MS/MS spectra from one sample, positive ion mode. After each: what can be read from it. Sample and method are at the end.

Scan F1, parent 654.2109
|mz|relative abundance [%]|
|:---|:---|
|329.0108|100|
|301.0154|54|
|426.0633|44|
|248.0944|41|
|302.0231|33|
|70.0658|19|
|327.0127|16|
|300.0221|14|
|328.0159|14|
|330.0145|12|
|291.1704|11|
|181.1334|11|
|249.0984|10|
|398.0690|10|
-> Unknown. RT = 6.0 min

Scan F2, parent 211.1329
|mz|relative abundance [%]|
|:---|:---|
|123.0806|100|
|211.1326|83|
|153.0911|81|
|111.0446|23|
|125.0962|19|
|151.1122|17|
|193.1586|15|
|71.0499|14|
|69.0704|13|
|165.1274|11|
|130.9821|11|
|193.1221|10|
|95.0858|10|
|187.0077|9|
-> Composition C12H19O3+; not identified further. Confidence 1.00. RT = 6.0 min.
Assigned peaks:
  69.0704 C5H9+ (C7H10O3 lost)
  71.0499 C4H7O+ (C8H12O2 lost)
  95.0858 C7H11+ (C5H8O3 lost)
  111.0446 C6H7O2+ (C6H12O lost)
  123.0806 C8H11O+ (C4H8O2 lost)
  125.0962 C8H13O+ (C4H6O2 lost)
  151.1122 C10H15O+ (C2H4O2 lost)
  153.0911 C9H13O2+ (C3H6O lost)
  165.1274 C11H17O+ (CH2O2 lost)
  193.1221 C12H17O2+ (H2O lost)
  211.1326 precursor

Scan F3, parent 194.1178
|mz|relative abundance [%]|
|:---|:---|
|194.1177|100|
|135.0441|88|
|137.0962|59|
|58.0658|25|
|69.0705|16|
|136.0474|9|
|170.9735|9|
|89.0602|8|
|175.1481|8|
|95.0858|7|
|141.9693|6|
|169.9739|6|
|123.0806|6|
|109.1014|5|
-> Composition C11H16NO2+; not identified further. Confidence 0.98. RT = 6.1 min.
Assigned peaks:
  58.0658 C3H8N+ (C8H8O2 lost)
  69.0705 C5H9+ (C6H7NO2 lost)
  95.0858 C7H11+ (C4H5NO2 lost)
  109.1014 C8H13+ (C3H3NO2 lost)
  123.0806 C8H11O+ (C3H5NO lost)
  135.0441 C8H7O2+ (C3H9N lost)
  137.0962 C9H13O+ (C2H3NO lost)
  194.1177 precursor
Chance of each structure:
  (3-carboxyphenyl)methyl-trimethylazanium, C[N+](C)(C)Cc1cccc(C(=O)O)c1 as [M]+ 21%
  1,3-Benzodioxolylbutanamine, CCC(N)Cc1ccc2c(c1)OCO2 as [M+H]+ 16%
  (4-carboxyphenyl)methyl-trimethylazanium, C[N+](C)(C)Cc1ccc(C(=O)O)cc1 as [M]+ 8%
  other 55%

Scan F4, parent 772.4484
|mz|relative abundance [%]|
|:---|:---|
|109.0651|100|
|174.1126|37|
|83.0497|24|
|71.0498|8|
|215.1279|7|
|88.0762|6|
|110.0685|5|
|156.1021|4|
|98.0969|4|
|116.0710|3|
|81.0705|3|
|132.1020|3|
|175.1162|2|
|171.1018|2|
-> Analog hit: Turimycin H-5 | COC1C(O)CC(=O)OC(C)CC=CC=CC(O)C(C)CC(CC=O)C1OC1OC(C)C(OC2CC(C)(O)C(OC(=O)CC(C)C)C(C)O2)C(N(C)C)C1O | [M+H]+ | delta -14.0157 | -CH2. Likely C39H65NO14, observed as [M+H]+. Reads as one CH2 fewer (demethylated form or lower homolog). RT = 6.1 min.
Assigned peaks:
  71.0498 C4H7O+
  81.0705 C6H9+
  83.0497 C5H7O+
  88.0762 C4H10NO+
  98.0969 C6H12N+
  109.0651 C7H9O+
  116.0710 C5H10NO2+
  132.1020 C6H14NO2+
  156.1021 C8H14NO2+
  171.1018 C9H15O3+
  174.1126 C8H16NO3+
  215.1279 C11H19O4+

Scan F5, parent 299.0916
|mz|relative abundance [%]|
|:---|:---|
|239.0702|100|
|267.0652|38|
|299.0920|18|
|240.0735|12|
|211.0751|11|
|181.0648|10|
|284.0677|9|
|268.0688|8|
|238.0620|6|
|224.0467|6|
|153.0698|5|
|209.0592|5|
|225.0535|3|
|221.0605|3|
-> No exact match. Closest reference: 3,4,6-trimethoxyphenanthrene-2,7-diol, COc1cc2c(ccc3cc(O)c(OC)c(OC)c32)cc1O ([M+H]+ 301.1071), shifted by -2.0157 (-H2). That gives C17H14O5 ([M+H]+). Treat the relationship as a lead only. RT = 6.1 min.
Assigned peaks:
  153.0698 C12H9+ (C5H6O5 lost)
  181.0648 C13H9O+ (C4H6O4 lost)
  209.0592 C14H9O2+ (C3H6O3 lost)
  211.0751 C14H11O2+ (C3H4O3 lost)
  221.0605 C15H9O2+ (C2H6O3 lost)
  239.0702 C15H11O3+ (C2H4O2 lost)
  267.0652 C16H11O4+ (CH4O lost)
  299.0920 precursor

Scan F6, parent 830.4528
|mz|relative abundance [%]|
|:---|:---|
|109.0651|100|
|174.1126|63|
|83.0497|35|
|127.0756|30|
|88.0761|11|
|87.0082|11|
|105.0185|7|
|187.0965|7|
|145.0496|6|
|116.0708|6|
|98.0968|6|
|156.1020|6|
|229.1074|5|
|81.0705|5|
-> Composition C41H68NO16+; not identified further. Confidence 1.00. RT = 6.2 min.
Assigned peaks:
  81.0705 C6H9+
  83.0497 C5H7O+
  87.0082 C3H3O3+
  88.0761 C4H10NO+
  98.0968 C6H12N+
  105.0185 C3H5O4+
  109.0651 C7H9O+
  116.0708 C5H10NO2+
  127.0756 C7H11O2+
  145.0496 C6H9O4+
  156.1020 C8H14NO2+
  174.1126 C8H16NO3+
  187.0965 C9H15O4+
  229.1074 C11H17O5+

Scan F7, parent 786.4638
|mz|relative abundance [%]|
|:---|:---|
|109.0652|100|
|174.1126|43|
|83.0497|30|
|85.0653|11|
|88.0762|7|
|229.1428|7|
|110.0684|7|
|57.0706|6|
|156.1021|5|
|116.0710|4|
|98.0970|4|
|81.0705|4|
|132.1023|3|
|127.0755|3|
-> [M+H]+, C40H67NO14, COC1C(O)CC(=O)OC(C)CC=CC=CC(O)C(C)CC(CC=O)C1OC1OC(C)C(OC2CC(C)(O)C(OC(=O)CC(C)C)C(C)O2)C(N(C)C)C1O, Turimycin H-5 [level 2] Isomers are not excluded. RT = 6.2 min.
Assigned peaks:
  57.0706 C4H9+ from *CC(C)C
  81.0705 C6H9+
  83.0497 C5H7O+
  85.0653 C5H9O+ from *C(=O)CC(C)C
  88.0762 C4H10NO+
  98.0970 C6H12N+
  109.0652 C7H9O+
  116.0710 C5H10NO2+
  127.0755 C7H11O2+
  132.1023 C6H14NO2+
  156.1021 C8H14NO2+
  174.1126 C8H16NO3+

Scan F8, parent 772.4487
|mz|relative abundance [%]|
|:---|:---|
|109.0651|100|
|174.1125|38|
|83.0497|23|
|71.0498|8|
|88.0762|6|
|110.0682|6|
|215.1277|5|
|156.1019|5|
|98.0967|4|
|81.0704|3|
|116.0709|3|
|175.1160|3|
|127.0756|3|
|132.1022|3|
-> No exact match. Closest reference: Turimycin H-5, COC1C(O)CC(=O)OC(C)CC=CC=CC(O)C(C)CC(CC=O)C1OC1OC(C)C(OC2CC(C)(O)C(OC(=O)CC(C)C)C(C)O2)C(N(C)C)C1O ([M+H]+ 786.4634), shifted by -14.0157 (-CH2). So [M+H]+ of C39H65NO14. Reads as one CH2 fewer (demethylated form or lower homolog). RT = 6.2 min.
Assigned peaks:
  71.0498 C4H7O+
  81.0704 C6H9+
  83.0497 C5H7O+
  88.0762 C4H10NO+
  98.0967 C6H12N+
  109.0651 C7H9O+
  116.0709 C5H10NO2+
  127.0756 C7H11O2+
  132.1022 C6H14NO2+
  156.1019 C8H14NO2+
  174.1125 C8H16NO3+
  215.1277 C11H19O4+

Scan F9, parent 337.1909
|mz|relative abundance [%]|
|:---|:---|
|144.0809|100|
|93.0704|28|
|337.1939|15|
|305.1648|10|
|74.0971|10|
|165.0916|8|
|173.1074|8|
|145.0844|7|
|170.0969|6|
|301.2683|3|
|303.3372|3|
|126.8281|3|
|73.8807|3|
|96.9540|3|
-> Catharanthine, C21H24N2O2, [M+H]+, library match (level 2). SMILES C1CN2CC3C=C(CC)C2C(C(=O)OC)(C3)c2[nH]c3ccccc3c21. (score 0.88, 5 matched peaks). RT = 6.2 min.
Assigned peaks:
  93.0704 C7H9+
  144.0809 C10H10N+ (C11H15NO2 lost)
  165.0916 C10H13O2+ (C11H12N2 lost)
  173.1074 C11H13N2+ (C10H12O2 lost)
  337.1939 precursor

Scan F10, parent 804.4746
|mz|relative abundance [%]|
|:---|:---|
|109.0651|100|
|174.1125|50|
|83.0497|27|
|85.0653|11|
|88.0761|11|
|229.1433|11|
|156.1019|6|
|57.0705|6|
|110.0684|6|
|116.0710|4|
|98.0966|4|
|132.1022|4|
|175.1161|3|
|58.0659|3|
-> Composition C40H70NO15+; not identified further. Confidence 0.99. RT = 6.3 min.
Assigned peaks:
  57.0705 C4H9+
  83.0497 C5H7O+
  85.0653 C5H9O+
  88.0761 C4H10NO+
  98.0966 C6H12N+
  109.0651 C7H9O+
  116.0710 C5H10NO2+
  156.1019 C8H14NO2+
  174.1125 C8H16NO3+
  229.1433 C12H21O4+

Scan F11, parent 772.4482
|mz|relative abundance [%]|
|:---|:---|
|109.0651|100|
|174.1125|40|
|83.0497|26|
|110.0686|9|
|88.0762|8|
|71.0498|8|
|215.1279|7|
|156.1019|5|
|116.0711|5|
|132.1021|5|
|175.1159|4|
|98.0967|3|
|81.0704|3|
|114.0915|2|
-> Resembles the [M+H]+ spectrum of Turimycin H-5 (COC1C(O)CC(=O)OC(C)CC=CC=CC(O)C(C)CC(CC=O)C1OC1OC(C)C(OC2CC(C)(O)C(OC(=O)CC(C)C)C(C)O2)C(N(C)C)C1O, m/z 786.4634); the precursor differs by -CH2. Likely C39H65NO14, observed as [M+H]+. Suggests one CH2 fewer (demethylated form or lower homolog). RT = 6.3 min.
Assigned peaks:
  71.0498 C4H7O+
  81.0704 C6H9+
  83.0497 C5H7O+
  88.0762 C4H10NO+
  98.0967 C6H12N+
  109.0651 C7H9O+
  114.0915 C6H12NO+
  116.0711 C5H10NO2+
  132.1021 C6H14NO2+
  156.1019 C8H14NO2+
  174.1125 C8H16NO3+
  215.1279 C11H19O4+

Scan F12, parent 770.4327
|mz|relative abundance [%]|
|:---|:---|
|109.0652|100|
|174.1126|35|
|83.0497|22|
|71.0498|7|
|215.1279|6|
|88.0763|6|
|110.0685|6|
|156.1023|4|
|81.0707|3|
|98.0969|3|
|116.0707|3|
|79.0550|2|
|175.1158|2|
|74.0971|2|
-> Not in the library, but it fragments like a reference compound (COC1C(O)CC(=O)OC(C)C=CC=CCC(=O)C(C)CC(CC=O)C1OC1OC(C)C(OC2CC(C)(O)C(OC(=O)CC(C)C)C(C)O2)C(N(C)C)C1O) offset by -14.0157 = -CH2. So [M+H]+ of C39H63NO14. Reads as one CH2 fewer (demethylated form or lower homolog). RT = 6.3 min.
Assigned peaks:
  71.0498 C4H7O+
  79.0550 C6H7+
  81.0707 C6H9+
  83.0497 C5H7O+
  88.0763 C4H10NO+
  98.0969 C6H12N+
  109.0652 C7H9O+
  116.0707 C5H10NO2+
  156.1023 C8H14NO2+
  174.1126 C8H16NO3+
  215.1279 C11H19O4+

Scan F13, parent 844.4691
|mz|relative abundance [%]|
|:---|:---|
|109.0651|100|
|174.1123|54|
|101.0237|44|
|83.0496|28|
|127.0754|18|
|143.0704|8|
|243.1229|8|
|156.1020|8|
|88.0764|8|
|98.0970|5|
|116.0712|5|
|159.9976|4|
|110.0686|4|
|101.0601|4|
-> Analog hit: josamycin | COC1C(OC(C)=O)CC(=O)OC(C)CC=CC=CC(O)C(C)CC(CC=O)C1OC1OC(C)C(OC2CC(C)(O)C(OC(=O)CC(C)C)C(C)O2)C(N(C)C)C1O | [M+H]+ | delta +15.9949 | +O. That gives C42H69NO16 ([M+H]+). The formula is firmer than the structure. RT = 6.3 min.
Assigned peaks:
  83.0496 C5H7O+
  88.0764 C4H10NO+
  98.0970 C6H12N+
  101.0237 C4H5O3+
  101.0601 C5H9O2+
  109.0651 C7H9O+
  116.0712 C5H10NO2+
  127.0754 C7H11O2+
  143.0704 C7H11O3+
  156.1020 C8H14NO2+
  174.1123 C8H16NO3+

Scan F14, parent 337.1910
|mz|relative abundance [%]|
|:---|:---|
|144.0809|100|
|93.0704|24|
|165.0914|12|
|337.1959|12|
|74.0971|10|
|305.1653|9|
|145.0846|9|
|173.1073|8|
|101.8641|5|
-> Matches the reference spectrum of Catharanthine. Formula C21H24N2O2, ion [M+H]+, structure CCC1=CC2CN3CCc4c([nH]c5ccccc45)C(C(=O)OC)(C2)C13. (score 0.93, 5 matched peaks). RT = 6.3 min.
Assigned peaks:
  93.0704 C7H9+
  144.0809 C10H10N+ (C11H15NO2 lost)
  165.0914 C10H13O2+ (C11H12N2 lost)
  173.1073 C11H13N2+ (C10H12O2 lost)

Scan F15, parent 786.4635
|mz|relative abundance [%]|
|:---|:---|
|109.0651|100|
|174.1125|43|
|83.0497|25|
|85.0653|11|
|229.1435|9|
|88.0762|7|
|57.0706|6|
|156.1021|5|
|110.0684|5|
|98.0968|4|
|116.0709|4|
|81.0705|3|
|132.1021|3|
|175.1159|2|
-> Neutral formula C40H67NO14 ([M+H]+); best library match Turimycin H-5, SMILES C1(OC2C(C)OC(OC3C(CC=O)CC(C)C(O)C=CC=CCC(C)OC(=O)CC(O)C3OC)C(O)C2N(C)C)CC(C)(O)C(OC(=O)CC(C)C)C(C)O1. No standard was run, so an isomer is possible. RT = 6.4 min.
Assigned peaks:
  57.0706 C4H9+ from *CC(C)C
  81.0705 C6H9+
  83.0497 C5H7O+
  85.0653 C5H9O+ from *C(=O)CC(C)C
  88.0762 C4H10NO+
  98.0968 C6H12N+
  109.0651 C7H9O+
  116.0709 C5H10NO2+
  132.1021 C6H14NO2+
  156.1021 C8H14NO2+
  174.1125 C8H16NO3+
  229.1435 C12H21O4+ from *C1CC(C)(O)C(OC(=O)CC(C)C)C(C)O1

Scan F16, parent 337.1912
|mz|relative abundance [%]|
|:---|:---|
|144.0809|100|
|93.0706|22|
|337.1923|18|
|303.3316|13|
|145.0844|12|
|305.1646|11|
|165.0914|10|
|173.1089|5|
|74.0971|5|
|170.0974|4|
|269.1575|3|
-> [M+H]+ of Catharanthine (C21H24N2O2); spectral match. CCC1=CC2CN3CCc4c([nH]c5ccccc45)C(C(=O)OC)(C2)C13. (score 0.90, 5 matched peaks). RT = 6.4 min.
Assigned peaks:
  93.0706 C7H9+
  144.0809 C10H10N+ (C11H15NO2 lost)
  165.0914 C10H13O2+ (C11H12N2 lost)
  337.1923 precursor

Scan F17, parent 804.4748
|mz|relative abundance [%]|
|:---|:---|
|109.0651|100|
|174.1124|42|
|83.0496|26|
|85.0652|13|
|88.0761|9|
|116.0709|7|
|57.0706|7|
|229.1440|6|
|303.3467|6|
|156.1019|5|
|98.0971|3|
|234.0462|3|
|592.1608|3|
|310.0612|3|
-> Composition C40H70NO15+; not identified further. Confidence 0.99. RT = 6.4 min.
Assigned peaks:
  57.0706 C4H9+
  83.0496 C5H7O+
  85.0652 C5H9O+
  88.0761 C4H10NO+
  109.0651 C7H9O+
  116.0709 C5H10NO2+
  156.1019 C8H14NO2+
  174.1124 C8H16NO3+
  229.1440 C12H21O4+

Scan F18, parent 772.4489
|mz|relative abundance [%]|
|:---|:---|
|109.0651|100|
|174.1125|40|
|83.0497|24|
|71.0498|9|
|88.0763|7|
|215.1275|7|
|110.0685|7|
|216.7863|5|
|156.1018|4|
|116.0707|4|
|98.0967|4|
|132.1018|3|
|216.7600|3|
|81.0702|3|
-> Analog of Turimycin H-5 (COC1C(O)CC(=O)OC(C)CC=CC=CC(O)C(C)CC(CC=O)C1OC1OC(C)C(OC2CC(C)(O)C(OC(=O)CC(C)C)C(C)O2)C(N(C)C)C1O); mass difference -14.0157, -CH2. Likely C39H65NO14, observed as [M+H]+. Most simply one CH2 fewer (demethylated form or lower homolog), position undetermined. The formula is firmer than the structure. RT = 6.4 min.
Assigned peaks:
  71.0498 C4H7O+
  81.0702 C6H9+
  83.0497 C5H7O+
  88.0763 C4H10NO+
  98.0967 C6H12N+
  109.0651 C7H9O+
  116.0707 C5H10NO2+
  132.1018 C6H14NO2+
  156.1018 C8H14NO2+
  174.1125 C8H16NO3+
  215.1275 C11H19O4+

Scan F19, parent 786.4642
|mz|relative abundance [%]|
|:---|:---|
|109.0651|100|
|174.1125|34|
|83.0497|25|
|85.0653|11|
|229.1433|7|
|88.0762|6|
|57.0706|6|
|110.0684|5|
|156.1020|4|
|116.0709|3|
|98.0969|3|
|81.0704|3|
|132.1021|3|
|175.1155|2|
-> [M+H]+, C40H67NO14, COC1C(O)CC(=O)OC(C)CC=CC=CC(O)C(C)CC(CC=O)C1OC1OC(C)C(OC2CC(C)(O)C(OC(=O)CC(C)C)C(C)O2)C(N(C)C)C1O, Turimycin H-5 [level 2] Isomers are not excluded. RT = 6.4 min.
Assigned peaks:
  57.0706 C4H9+ from *CC(C)C
  81.0704 C6H9+
  83.0497 C5H7O+
  85.0653 C5H9O+ from *C(=O)CC(C)C
  88.0762 C4H10NO+
  98.0969 C6H12N+
  109.0651 C7H9O+
  116.0709 C5H10NO2+
  132.1021 C6H14NO2+
  156.1020 C8H14NO2+
  174.1125 C8H16NO3+
  229.1433 C12H21O4+ from *C1CC(C)(O)C(OC(=O)CC(C)C)C(C)O1

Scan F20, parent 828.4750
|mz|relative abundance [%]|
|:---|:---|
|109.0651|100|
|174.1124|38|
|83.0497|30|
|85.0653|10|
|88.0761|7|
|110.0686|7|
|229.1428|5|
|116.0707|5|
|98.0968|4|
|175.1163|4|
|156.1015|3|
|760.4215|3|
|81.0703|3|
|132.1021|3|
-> [M+H]+, C42H69NO15, COC1C(OC(C)=O)CC(=O)OC(C)CC=CC=CC(O)C(C)CC(CC=O)C1OC1OC(C)C(OC2CC(C)(O)C(OC(=O)CC(C)C)C(C)O2)C(N(C)C)C1O, josamycin [level 2]. RT = 6.5 min.
Assigned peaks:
  81.0703 C6H9+
  83.0497 C5H7O+
  85.0653 C5H9O+ from *C(=O)CC(C)C
  88.0761 C4H10NO+
  98.0968 C6H12N+
  109.0651 C7H9O+
  116.0707 C5H10NO2+
  132.1021 C6H14NO2+
  156.1015 C8H14NO2+
  174.1124 C8H16NO3+

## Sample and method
Mass spectrometer: Q Exactive HF
Preparation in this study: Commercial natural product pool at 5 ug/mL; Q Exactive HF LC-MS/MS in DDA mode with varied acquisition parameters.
Material: commercial natural products pool
Dose: 5 ug/mL
Method: DDA, isolation window setting 3
Data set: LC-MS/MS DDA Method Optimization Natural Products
Tags: Natural compounds, Parameters, DDA
Accession: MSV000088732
